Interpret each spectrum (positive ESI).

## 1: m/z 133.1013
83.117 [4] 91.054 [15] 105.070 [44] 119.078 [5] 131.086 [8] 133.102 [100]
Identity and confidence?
Composition C10H13+; not identified further. It comes off at 213 s.
Peaks: 91.054 = C7H7+; 105.070 = C8H9+; 133.102 = C10H13+ precursor

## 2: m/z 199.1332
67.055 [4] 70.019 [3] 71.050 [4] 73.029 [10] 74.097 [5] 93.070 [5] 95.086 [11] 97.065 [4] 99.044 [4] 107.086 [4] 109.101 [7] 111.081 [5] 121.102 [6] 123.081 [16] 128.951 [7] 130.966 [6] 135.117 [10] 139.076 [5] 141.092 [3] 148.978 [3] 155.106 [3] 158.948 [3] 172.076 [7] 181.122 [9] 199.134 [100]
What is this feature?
Composition C11H19O3+; not identified further. It comes off at 225 s.
Peaks: 67.055 = C5H7+; 71.050 = C4H7O+; 73.029 = C3H5O2+; 93.070 = C7H9+; 95.086 = C7H11+; 97.065 = C6H9O+; 99.044 = C5H7O2+; 107.086 = C8H11+; 109.101 = C8H13+; 111.081 = C7H11O+; 121.102 = C9H13+; 123.081 = C8H11O+; 135.117 = C10H15+; 139.076 = C8H11O2+; 141.092 = C8H13O2+; 155.106 = C9H15O2+; 181.122 = C11H17O2+; 199.134 = C11H19O3+ precursor

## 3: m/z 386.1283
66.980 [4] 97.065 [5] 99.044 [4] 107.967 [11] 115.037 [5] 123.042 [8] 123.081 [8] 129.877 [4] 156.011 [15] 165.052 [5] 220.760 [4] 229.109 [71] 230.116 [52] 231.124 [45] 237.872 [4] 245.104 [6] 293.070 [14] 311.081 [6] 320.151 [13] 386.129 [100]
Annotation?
C18H20N5O3S+; most likely C18H19N5O3S as [M+H]+. No structure assigned. It comes off at 284 s.
Peaks: 97.065 = C6H9O+; 99.044 = C5H7O2+; 123.081 = C8H11O+; 156.011 = C6H6NO2S+; 229.109 = C12H13N4O+; 230.116 = C12H14N4O+•; 231.124 = C12H15N4O+; 245.104 = C12H13N4O2+; 293.070 = C12H13N4O3S+; 320.151 = C18H18N5O+; 386.129 = C18H20N5O3S+ precursor
Chance of each structure for C18H19N5O3S [M+H]+: Nc1ccc(S(=O)(=O)Nc2nc3ccccc3nc2N2CCOCC2)cc1 11%; not listed 89%

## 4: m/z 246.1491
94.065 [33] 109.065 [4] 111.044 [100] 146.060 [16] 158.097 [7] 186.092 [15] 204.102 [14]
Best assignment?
C15H20NO2+; most likely C15H19NO2 as [M+H]+. No structure assigned. It comes off at 303 s.
Peaks: 94.065 = C6H8N+; 109.065 = C7H9O+; 111.044 = C6H7O2+; 146.060 = C9H8NO+; 158.097 = C11H12N+; 186.092 = C12H12NO+; 204.102 = C12H14NO2+

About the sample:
Species: Homo sapiens
MS platform: Q Exactive
This injection: treatment: hydrogen peroxide bleaching; material: tooth crown (enamel and dentin); method: C18 LC-MS/MS positive mode DDA, Q Exactive
Title: phase 3 300 human teeth samples
Repository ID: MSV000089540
